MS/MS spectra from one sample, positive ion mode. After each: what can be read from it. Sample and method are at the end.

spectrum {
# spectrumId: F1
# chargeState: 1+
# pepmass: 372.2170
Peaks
[177.1639,2] C13H21+ (C9H9NO4 lost)
[254.1181,1] C16H16NO2+ (C6H14O2 lost)
[270.1130,2] C16H16NO3+ (C6H14O lost)
[308.2017,3] C21H26NO+ (CH2O2 + H2O lost)
[318.1860,1] C22H24NO+ (3 H2O lost)
[326.2113,5] C21H28NO2+ (CH2O2 lost)
[336.1959,11] C22H26NO2+ (2 H2O lost)
[344.2227,2] C21H30NO3+ (CO lost)
[354.2072,21] C22H28NO3+ (H2O lost)
[372.2174,100] C22H30NO4+ precursor
}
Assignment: The ion is C22H30NO4+. Estimated probability 1.00. RT = 8.2 min

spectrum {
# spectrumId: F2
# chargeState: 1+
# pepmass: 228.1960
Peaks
[81.0700,42] C6H9+ (C7H17NO2 lost)
[83.0857,38] C6H11+ (C7H15NO2 lost)
[95.0856,100] C7H11+ (C6H15NO2 lost)
[97.1012,27] C7H13+ (C6H13NO2 lost)
[109.1012,64] C8H13+ (C5H13NO2 lost)
[119.0856,18] C9H11+ (C4H15NO2 lost)
[133.1012,23] C10H13+ (C3H13NO2 lost)
[147.1169,13] C11H15+ (C2H11NO2 lost)
[175.1482,69] C13H19+ (2 H2O + NH3 lost)
[193.1587,28] C13H21O+ (H2O + NH3 lost)
}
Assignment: The ion is C13H26NO2+. Likely class: Fatty Acyls. Estimated probability 1.00. RT = 8.2 min

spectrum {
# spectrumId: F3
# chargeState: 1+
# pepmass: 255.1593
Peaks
[95.0856,6] C7H11+ (C7H12O4 lost)
[109.1013,18] C8H13+ (C6H10O4 lost)
[125.0961,4] C8H13O+ (C6H10O3 lost)
[137.0962,7] C9H13O+ (C5H10O3 lost)
[139.0754,13] C8H11O2+ (C6H12O2 lost)
[149.1326,11] C11H17+ (C3H6O4 lost)
[151.1482,11] C11H19+ (C3H4O4 lost)
[167.1432,8] C11H19O+ (C3H4O3 lost)
[195.1381,100] C12H19O2+ (C2H4O2 lost)
[255.1597,8] C14H23O4+ precursor
}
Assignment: The ion is C14H23O4+. Estimated probability 0.99. RT = 8.4 min

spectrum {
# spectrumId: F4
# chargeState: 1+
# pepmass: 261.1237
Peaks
[108.0442,3]
[148.0761,9] C9H10NO+ (C5H7NO2 lost)
[161.1075,18] C10H13N2+ (C4H4O3 lost)
[172.0765,3]
[188.0944,9]
[189.1025,100] C11H13N2O+ (C3H4O2 lost)
[189.1387,5] C12H17N2+ (C2O3 lost)
[217.1340,29] C13H17N2O+ (CO2 lost)
[233.0922,5] C12H13N2O3+ (C2H4 lost)
[261.1240,89] C14H17N2O3+ precursor
}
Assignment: Likely formula C14H16N2O3 ([M+H]+, ion C14H17N2O3+). Likely class: Azoles. Estimated probability 0.92. RT = 8.5 min

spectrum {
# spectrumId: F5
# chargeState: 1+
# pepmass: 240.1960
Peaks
[111.0442,78] C6H7O2+ (C8H19N lost)
[128.1434,12] C8H18N+ (C6H8O2 lost)
[130.1592,100] C8H20N+ (C6H6O2 lost)
[240.1962,7] C14H26NO2+ precursor
}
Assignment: Likely formula C14H25NO2 ([M+H]+, ion C14H26NO2+). Estimated probability 0.92. RT = 8.7 min.
Ranked candidates for C14H25NO2 [M+H]+: [5-[(octylamino)methyl]furan-2-yl]methanol, CCCCCCCCNCc1ccc(CO)o1: 45% | [5-[(dibutylamino)methyl]furan-2-yl]methanol, CCCCN(CCCC)Cc1ccc(CO)o1: 24% | [5-[[bis(2-methylpropyl)amino]methyl]furan-2-yl]methanol, CC(C)CN(Cc1ccc(CO)o1)CC(C)C: 4% | none of these: 27%

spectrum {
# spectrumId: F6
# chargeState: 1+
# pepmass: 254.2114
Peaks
[81.0701,18] C6H9+ (C9H19NO2 lost)
[83.0857,15] C6H11+ (C9H17NO2 lost)
[95.0856,32] C7H11+ (C8H17NO2 lost)
[109.1012,25] C8H13+ (C7H15NO2 lost)
[121.1012,18] C9H13+ (C6H15NO2 lost)
[135.1169,17] C10H15+ (C5H13NO2 lost)
[152.1434,18] C10H18N+ (C5H10O2 lost)
[191.1795,15] C14H23+ (CH5NO2 lost)
[208.2061,44] C14H26N+ (CH2O2 lost)
[254.2116,100] C15H28NO2+ precursor
}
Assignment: The ion is C15H28NO2+. Estimated probability 0.99. RT = 8.8 min

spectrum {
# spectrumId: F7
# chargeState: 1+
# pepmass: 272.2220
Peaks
[81.0701,7] C6H9+ (C9H21NO3 lost)
[95.0856,13] C7H11+ (C8H19NO3 lost)
[109.1013,11] C8H13+ (C7H17NO3 lost)
[121.1012,8] C9H13+ (C6H17NO3 lost)
[135.1169,8] C10H15+ (C5H15NO3 lost)
[138.1278,6] C9H16N+ (C6H14O3 lost)
[152.1434,8] C10H18N+ (C5H12O3 lost)
[191.1795,9] C14H23+ (CH7NO3 lost)
[208.2061,23] C14H26N+ (CH2O2 + H2O lost)
[254.2116,100] C15H28NO2+ (H2O lost)
}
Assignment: Likely formula C15H29NO3 ([M+H]+, ion C15H30NO3+). Estimated probability 0.98. RT = 8.9 min.
Ranked candidates for C15H29NO3 [M+H]+: 15-amino-15-oxopentadecanoic acid, NC(=O)CCCCCCCCCCCCCC(=O)O (in silico): 16% | none of these: 84%

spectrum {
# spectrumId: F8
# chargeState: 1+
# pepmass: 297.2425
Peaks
[81.0701,83] C6H9+
[85.1014,36] C6H13+
[95.0856,72] C7H11+
[109.1012,49] C8H13+ (C10H20O3 lost)
[113.0961,49] C7H13O+ (C11H20O2 lost)
[121.1012,42] C9H13+ (C9H20O3 lost)
[135.1166,34] C10H15+ (C8H18O3 lost)
[232.9283,46]
[250.9391,49]
[279.2321,100] C18H31O2+ (H2O lost)
}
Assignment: The ion is C18H33O3+. Estimated probability 1.00. RT = 8.9 min

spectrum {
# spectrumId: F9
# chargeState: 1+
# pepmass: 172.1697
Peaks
[81.0702,1] C6H9+ (C4H13NO lost)
[88.0759,22] C4H10NO+ (C6H12 lost)
[95.0855,1] C7H11+ (C3H11NO lost)
[102.0915,11] C5H12NO+ (C5H10 lost)
[109.1014,12] C8H13+ (C2H9NO lost)
[116.1073,3] C6H14NO+ (C4H8 lost)
[130.9664,1]
[148.9774,3]
[155.1066,1]
[172.1698,100] C10H22NO+ precursor
}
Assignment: Likely formula C10H21NO ([M+H]+, ion C10H22NO+). Estimated probability 0.97. RT = 9.1 min.
Ranked candidates for C10H21NO [M+H]+: Decanamide, CCCCCCCCCC(N)=O: 20% | none of these: 80%

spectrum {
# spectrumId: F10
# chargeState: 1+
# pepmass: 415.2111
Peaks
[81.0700,8] C6H9+
[93.0702,7] C7H9+
[119.0858,10] C9H11+
[147.1168,7] C11H15+
[171.1172,8] C13H15+
[351.1951,8] C23H27O3+ (CH2O2 + H2O lost)
[369.2060,17] C23H29O4+ (CH2O2 lost)
[397.2013,13] C24H29O5+ (H2O lost)
[397.2435,7]
[415.2113,100] C24H31O6+ precursor
}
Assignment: The ion is C24H31O6+. Estimated probability 0.99. RT = 9.2 min.
Ranked candidates for C24H30O6 [M+H]+: CC1=C2CC(=O)OC(C)(C)C2=CCC2(C)C3=C(COC3=O)C(C)(C(=O)C(C)O)CC12: 8% | C=C1CC2C3(C)CCC(=O)C(C)(C)C3C(=O)C(=O)C2(C)C2C(=O)OC(C)C(=O)C12C (in silico): 5% | CC1=C2CC3(C)C(=O)OC4OC(C)C(=O)C(C43)C2(C)CCC2=C1CC(=O)OC2(C)C (in silico): 4% | none of these: 83%

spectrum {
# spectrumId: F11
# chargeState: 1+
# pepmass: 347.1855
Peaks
[119.0858,25] C9H11+
[227.1799,22] C17H23+ (C3H4O5 lost)
[237.1637,38] C18H21+ (C2H6O5 lost)
[255.1750,23] C18H23O+ (C2H4O4 lost)
[265.1597,40] C19H21O+ (CH6O4 lost)
[283.1698,100] C19H23O2+ (CH2O2 + H2O lost)
[301.1792,53] C19H25O3+ (CH2O2 lost)
[311.1656,34]
[329.1754,84] C20H25O4+ (H2O lost)
[347.1849,81] C20H27O5+ precursor
}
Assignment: The ion is C20H27O5+. Estimated probability 1.00. RT = 9.2 min

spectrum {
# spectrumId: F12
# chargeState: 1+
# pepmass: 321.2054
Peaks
[147.1169,12] C11H15+ (C8H14O4 lost)
[175.1120,12] C12H15O+ (C7H14O3 lost)
[187.1118,16] C13H15O+ (C6H14O3 lost)
[189.1278,23] C13H17O+ (C6H12O3 lost)
[217.1590,17] C15H21O+ (C4H8O3 lost)
[257.1904,90] C18H25O+ (CH2O2 + H2O lost)
[259.2061,71] C18H27O+ (CH2O3 lost)
[275.2010,100] C18H27O2+ (CH2O2 lost)
[303.1937,10]
[321.2046,92] C19H29O4+ precursor
}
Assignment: Likely formula C19H28O4 ([M+H]+, ion C19H29O4+). Estimated probability 0.87. RT = 9.2 min

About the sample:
Source given for the study: environmental samples
Acquired on: Q Exactive
This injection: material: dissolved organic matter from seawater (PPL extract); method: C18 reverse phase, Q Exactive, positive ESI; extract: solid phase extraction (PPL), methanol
Dataset: Lab ETNP 2017 and 2018
